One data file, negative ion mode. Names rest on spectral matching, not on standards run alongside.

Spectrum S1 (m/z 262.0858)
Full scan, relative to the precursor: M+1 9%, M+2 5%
vs (> 50 %): m/z 148.0423 [C5H10NO2S-]	262.0852 [C9H16N3O4S- precursor]
s (15–50 %): m/z 98.0230 [C4H4NO2-]	159.0585 [C6H11N2OS-]	245.0596 [C9H13N2O4S- loss of NH3]
m (4–15 %): m/z 113.0340 [C4H5N2O2-]	170.0927 [C7H12N3O2- loss of C2H4O2S]	201.0699 [C8H13N2O2S- loss of CH3NO2]	228.0325
Best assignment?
Likely formula C9H17N3O4S ([M-H]-, ion C9H16N3O4S-). Class: Carboxylic acids and derivatives. Confidence 0.99. RT 8.3 min. Collision energy 30.
Ranked candidates for C9H17N3O4S [M-H]-: Asn-Met, CSCCC(NC(=O)C(N)CC(N)=O)C(=O)O (43%); something else (57%)

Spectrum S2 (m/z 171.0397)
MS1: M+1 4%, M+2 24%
vs (> 50 %): m/z 84.0076 [C3H2NO2- loss of C3H5NO2]	127.0497 [C5H7N2O2- loss of CO2]
s (15–50 %): m/z 99.0546 [C4H7N2O- loss of C2O3]	154.0128 [C6H4NO4- loss of NH3]	171.0397 [C6H7N2O4- precursor]
m (4–15 %): m/z 85.0394 [C3H5N2O- loss of C3H2O3]	109.0391 [C5H5N2O- loss of CH2O3]	123.0851
Identity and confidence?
Likely formula C6H8N2O4 ([M-H]-, ion C6H7N2O4-). Class: Carboxylic acids and derivatives. Confidence 0.96. RT 8.1 min. Collision energy 30.
Ranked candidates for C6H8N2O4 [M-H]-: 2-amino-3-(5-oxo-2H-1,2-oxazol-3-yl)propanoic acid, NC(Cc1cc(=O)o[nH]1)C(=O)O (24%); (3-amino-2,5-dioxopyrrolidin-1-yl)acetic acid, NC1CC(=O)N(CC(=O)O)C1=O (21%); BIOYA, NC(Cn1ccc(=O)o1)C(=O)O (9%); 3-(5-oxoisoxazolin-4-yl)-L-alanine, NC(Cc1c[nH]oc1=O)C(=O)O (5%); 2-amino-3-(4-oxo-1,2-oxazol-3-yl)propanoic acid, NC(CC1=NOCC1=O)C(=O)O (4%); something else (37%)

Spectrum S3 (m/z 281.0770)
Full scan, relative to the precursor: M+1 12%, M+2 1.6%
vs (> 50 %): m/z 281.0770 [C12H13N2O6- precursor]
s (15–50 %): m/z 193.0976 [C10H13N2O2- loss of C2O4]	237.0874 [C11H13N2O4- loss of CO2]
m (4–15 %): m/z 148.0752 [C9H10NO-]
w (≤ 4 %): m/z 52.9343	73.0389 [C2H5N2O-]	180.0654 [C9H10NO3-]	220.0606 [C11H10NO4- loss of CH3NO2]	254.8474
Which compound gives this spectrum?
Likely formula C12H14N2O6 ([M-H]-, ion C12H13N2O6-). Confidence 0.91. RT 8.1 min. Collision energy 30.

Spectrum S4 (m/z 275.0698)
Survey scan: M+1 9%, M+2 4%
vs (> 50 %): m/z 167.0812 [C8H11N2O2-]	275.0701 [C10H15N2O5S- precursor]
s (15–50 %): m/z 155.0448 [C6H7N2O3-]	183.0399 [C7H7N2O4- loss of C3H8OS]	231.0801 [C9H15N2O3S- loss of CO2]	260.0452 [C9H12N2O5S-•]
m (4–15 %): m/z 74.0233 [C2H4NO2-]	139.0497 [C6H7N2O2-]	199.9824	211.0715 [C9H11N2O4- loss of CH4OS]	216.0562
What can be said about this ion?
Likely formula C10H16N2O5S ([M-H]-, ion C10H15N2O5S-). Class: Carboxylic acids and derivatives. Confidence 0.95. RT 8.1 min. Collision energy 30.
Ranked candidates for C10H16N2O5S [M-H]-: CS(=O)CCC(NC(=O)C1CCC(=O)N1)C(=O)O (in silico) (13%); something else (87%)

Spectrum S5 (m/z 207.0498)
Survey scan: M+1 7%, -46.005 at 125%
vs (> 50 %): m/z 207.0500 [C7H11O7- precursor]
s (15–50 %): m/z 71.0121 [C3H3O2-]	75.0071 [C2H3O3-]
m (4–15 %): m/z 59.0123 [C2H3O2-]	73.0276 [C3H5O2-]	82.0693	85.0279 [C4H5O2-]	87.0070 [C3H3O3-]	89.0228 [C3H5O3-]	101.0227 [C4H5O3-]	131.0334 [C5H7O4- loss of C2H4O3]	161.0441 [C6H9O5- loss of CH2O2]	162.1641	203.1676
What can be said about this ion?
Composition C7H11O7-; not identified further. Confidence 0.99. RT 8.3 min. Collision energy 30.

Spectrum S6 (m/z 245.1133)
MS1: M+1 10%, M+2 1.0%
vs (> 50 %): m/z 116.0701 [C5H10NO2-]
s (15–50 %): m/z 183.1125 [C9H15N2O2- loss of CH2O3]	227.1025 [C10H15N2O4- loss of H2O]	245.1129 [C10H17N2O5- precursor]
m (4–15 %): m/z 128.0337 [C5H6NO3-]	130.0858	157.1331 [C8H17N2O- loss of C2O4]
Which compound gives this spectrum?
[M-H]- of C10H18N2O5. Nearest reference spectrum Val-Glu, CC(C)C(N)C(=O)NC(CCC(=O)O)C(=O)O; the fit is partial, so an isomer is as likely. RT 8.3 min. Collision energy 30.

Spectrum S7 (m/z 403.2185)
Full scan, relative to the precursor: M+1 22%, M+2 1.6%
vs (> 50 %): m/z 115.0861 [C5H11N2O-]	329.1817	359.1920 [C15H27N4O6- loss of C2H4O]
s (15–50 %): m/z 74.0232 [C2H4NO2-]	172.1076 [C7H14N3O2-]	403.2182 [C17H31N4O7- precursor]
m (4–15 %): m/z 118.0494 [C4H8NO3-]	129.1022 [C6H13N2O-]	155.0812 [C7H11N2O2-]	173.0927 [C7H13N2O3-]	186.1237 [C8H16N3O2-]	285.1947	311.2080 [C15H27N4O3- loss of C2H4O4]	329.2250	341.1822 [C15H25N4O5- loss of C2H6O2]
Identity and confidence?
Composition C17H31N4O7-; not identified further. Class: Polypeptides. Confidence 0.99. RT 8.2 min. Collision energy 30.

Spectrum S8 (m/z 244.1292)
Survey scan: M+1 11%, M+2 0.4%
vs (> 50 %): m/z 116.0701 [C5H10NO2-]	244.1292 [C10H18N3O4- precursor]
m (4–15 %): m/z 58.0284 [C2H4NO-]	70.0282 [C3H4NO-]	129.1018 [C6H13N2O-]	141.1016 [C7H13N2O-]	182.1284 [C9H16N3O- loss of CH2O3]	183.1124 [C9H15N2O2- loss of CH3NO2]	200.1391 [C9H18N3O2- loss of CO2]	227.1027 [C10H15N2O4- loss of NH3]
w (≤ 4 %): m/z 127.0858 [C6H11N2O-]
Annotation?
Composition C10H18N3O4-; not identified further. Class: Carboxylic acids and derivatives. Confidence 1.00. RT 8.2 min. Collision energy 30.

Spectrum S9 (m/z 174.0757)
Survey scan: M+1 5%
vs (> 50 %): m/z 130.0858 [C6H12NO2- loss of CO2]	156.0650 [C7H10NO3- loss of H2O]
s (15–50 %): m/z 174.0758 [C7H12NO4- precursor]
Which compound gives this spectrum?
Likely formula C7H13NO4 ([M-H]-, ion C7H12NO4-). Class: Carboxylic acids and derivatives. Confidence 0.99. RT 8.2 min. Collision energy 30.
Ranked candidates for C7H13NO4 [M-H]-: 2-(dimethylamino)pentanedioic acid, CN(C)C(CCC(=O)O)C(=O)O (28%); 2-(ethylamino)pentanedioic acid, CCNC(CCC(=O)O)C(=O)O (10%); something else (62%)

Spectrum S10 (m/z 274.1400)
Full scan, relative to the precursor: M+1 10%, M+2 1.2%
vs (> 50 %): m/z 74.0231 [C2H4NO2-]	230.1134 [C9H16N3O4- loss of C2H4O]
s (15–50 %): m/z 129.1018 [C6H13N2O-]	155.0811 [C7H11N2O2-]	186.1233 [C8H16N3O2- loss of C3H4O3]	274.1399 [C11H20N3O5- precursor]
m (4–15 %): m/z 73.0392 [C2H5N2O-]	173.0915 [C7H13N2O3-]	212.1386 [C10H18N3O2- loss of CH2O3]	244.1295 [C10H18N3O4- loss of CH2O]
Annotation?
Likely formula C11H21N3O5 ([M-H]-, ion C11H20N3O5-). Confidence 1.00. RT 8.2 min. Collision energy 30.
Ranked candidates for C11H21N3O5 [M-H]-: Gly-Val-Thr, CC(C)C(NC(=O)CN)C(=O)NC(C(=O)O)C(C)O (50%); something else (50%)

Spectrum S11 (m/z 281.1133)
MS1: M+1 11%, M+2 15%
vs (> 50 %): m/z 237.0869 [C11H13N2O4- loss of C2H4O]
s (15–50 %): m/z 74.0232 [C2H4NO2-]	85.0391 [C3H5N2O-]	107.0487 [C7H7O-]	281.1135 [C13H17N2O5- precursor]
m (4–15 %): m/z 131.0445 [C4H7N2O3-]	193.0971 [C10H13N2O2- loss of C3H4O3]
What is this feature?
Composition C13H17N2O5-; not identified further. Confidence 1.00. RT 8.2 min. Collision energy 30.

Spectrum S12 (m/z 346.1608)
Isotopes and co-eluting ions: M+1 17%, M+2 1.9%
vs (> 50 %): m/z 186.1234 [C8H16N3O2-]	346.1607 [C14H24N3O7- precursor]
s (15–50 %): m/z 71.0123 [C3H3O2-]	88.0388 [C3H6NO2-]	115.0021 [C4H3O4-]	132.0287 [C4H6NO4-]	230.1500	231.1339 [C10H19N2O4-]
m (4–15 %): m/z 169.0969 [C8H13N2O2-]	187.1073 [C8H15N2O3-]	258.1453	302.1713 [C13H24N3O5- loss of CO2]
Which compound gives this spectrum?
Composition C14H24N3O7-; not identified further. Confidence 0.99. RT 8.2 min. Collision energy 30.

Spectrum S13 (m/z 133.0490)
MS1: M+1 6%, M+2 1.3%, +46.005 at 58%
vs (> 50 %): m/z 87.0436 [C4H7O2- loss of CH2O2]	133.0490 [C5H9O4- precursor]
s (15–50 %): m/z 57.0332 [C3H5O- loss of C2H4O3]	71.0122 [C3H3O2- loss of C2H6O2]	87.0073 [C3H3O3- loss of C2H6O]
m (4–15 %): m/z 85.0283 [C4H5O2- loss of CH4O2]	89.0231 [C3H5O3- loss of C2H4O]
Identity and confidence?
Composition C5H9O4-; not identified further. Confidence 0.92. RT 8.2 min. Collision energy 30.

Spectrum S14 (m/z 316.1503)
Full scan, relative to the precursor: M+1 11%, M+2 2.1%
vs (> 50 %): m/z 128.0337 [C5H6NO3-]	187.1077 [C8H15N2O3-]	316.1495 [C13H22N3O6- precursor]
s (15–50 %): m/z 88.0388 [C3H6NO2-]	102.0548 [C4H8NO2-]	115.0022 [C4H3O4-]	130.0855 [C6H12NO2-]	146.0444 [C5H8NO4-]	167.0440 [C7H7N2O3-]	169.0969 [C8H13N2O2-]	200.1390 [C9H18N3O2-]	201.1241 [C9H17N2O3-]	272.1603 [C12H22N3O4- loss of CO2]	281.1127 [C13H17N2O5- loss of H2O + NH3]
m (4–15 %): m/z 71.0124 [C3H3O2-]	84.0440 [C4H6NO-]	115.0866 [C5H11N2O-]	166.0868 [C9H12NO2-]	186.1237 [C8H16N3O2-]	228.1718	298.1395 [C13H20N3O5- loss of H2O]
Annotation?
Likely formula C13H23N3O6 ([M-H]-, ion C13H22N3O6-). Confidence 0.90. RT 8.2 min. Collision energy 30.
Ranked candidates for C13H23N3O6 [M-H]-: Leu-Gly-Glu, CC(C)CC(N)C(=O)NCC(=O)NC(CCC(=O)O)C(=O)O (4%); Gly-Ile-Glu, CCC(C)C(NC(=O)CN)C(=O)NC(CCC(=O)O)C(=O)O (4%); Gly-Leu-Glu, CC(C)CC(NC(=O)CN)C(=O)NC(CCC(=O)O)C(=O)O (3%); something else (89%)

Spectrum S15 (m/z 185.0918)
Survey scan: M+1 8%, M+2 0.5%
vs (> 50 %): m/z 185.0917 [C8H13N2O3- precursor]
s (15–50 %): m/z 88.0388 [C3H6NO2- loss of C5H7NO]
m (4–15 %): m/z 113.0704 [C5H9N2O- loss of C3H4O2]	141.0655 [C6H9N2O2- loss of C2H4O]	141.1017 [C7H13N2O- loss of CO2]
w (≤ 4 %): m/z 72.0437 [C3H6NO-]	85.0388 [C3H5N2O-]	139.0864 [C7H11N2O- loss of CH2O2]
What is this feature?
Composition C8H13N2O3-; not identified further. Confidence 0.99. RT 8.0 min. Collision energy 30.

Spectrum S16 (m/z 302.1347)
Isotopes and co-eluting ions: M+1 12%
vs (> 50 %): m/z 186.1234 [C8H16N3O2-]	302.1352 [C12H20N3O6- precursor]
s (15–50 %): m/z 71.0124 [C3H3O2-]	88.0388 [C3H6NO2-]	115.0022 [C4H3O4-]	132.0293 [C4H6NO4-]	187.1077 [C8H15N2O3-]	258.1453 [C11H20N3O4- loss of CO2]
m (4–15 %): m/z 73.0393 [C2H5N2O-]	74.0233 [C2H4NO2-]	169.0970 [C8H13N2O2-]	201.1435	240.1718	272.1617
Annotation?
Composition C12H20N3O6-; not identified further. Confidence 1.00. RT 8.1 min. Collision energy 30.

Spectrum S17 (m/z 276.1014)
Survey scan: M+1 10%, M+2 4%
vs (> 50 %): m/z 276.1015 [C10H18N3O4S- precursor]
s (15–50 %): m/z 148.0421 [C5H10NO2S-]
m (4–15 %): m/z 127.0498 [C5H7N2O2-]	161.0737 [C6H13N2OS-]	184.1072 [C8H14N3O2- loss of C2H4O2S]	214.1013 [C9H16N3OS- loss of CH2O3]	215.0844 [C9H15N2O2S- loss of CH3NO2]	228.0979 [C9H14N3O4- loss of CH4S]	232.1116 [C9H18N3O2S- loss of CO2]
w (≤ 4 %): m/z 69.9619	70.0280 [C3H4NO-]	113.0702 [C5H9N2O-]	121.9006	167.0812 [C8H11N2O2-]	173.0738 [C7H13N2OS-]	201.9124	259.0750 [C10H15N2O4S- loss of NH3]
What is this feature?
Likely formula C10H19N3O4S ([M-H]-, ion C10H18N3O4S-). Class: Carboxylic acids and derivatives. Confidence 0.99. RT 8.2 min. Collision energy 30.
Ranked candidates for C10H19N3O4S [M-H]-: Gln-Met, CSCCC(NC(=O)C(N)CCC(N)=O)C(=O)O (49%); something else (51%)

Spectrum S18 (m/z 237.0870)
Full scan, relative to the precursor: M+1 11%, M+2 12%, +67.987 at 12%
vs (> 50 %): m/z 73.0391 [C2H5N2O-]	237.0871 [C11H13N2O4- precursor]
s (15–50 %): m/z 75.0072	119.0488 [C8H7O-]	180.0651 [C9H10NO3- loss of C2H3NO]
m (4–15 %): m/z 110.8649	129.0187	163.0379 [C9H7O3- loss of C2H6N2O]	193.0971 [C10H13N2O2- loss of CO2]	200.2312
Best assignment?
Level 3: C11H14N2O4 | [M-H]- | Gly-Tyr or isomer | NCC(O)=NC(Cc1ccc(O)cc1)C(=O)O. Compound class: Organic acids and derivatives / Carboxylic acids and derivatives. RT 8.3 min. Collision energy 30.

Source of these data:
Source: Homo sapiens
Instrument: Thermo Q Exactive Plus Orbitrap
Study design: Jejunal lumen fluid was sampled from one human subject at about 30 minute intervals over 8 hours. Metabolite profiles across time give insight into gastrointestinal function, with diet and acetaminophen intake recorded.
Sample: time: time point 11; material: jejunum lumen supernatant; method: HILIC, negative mode; factor: Time point 11
Data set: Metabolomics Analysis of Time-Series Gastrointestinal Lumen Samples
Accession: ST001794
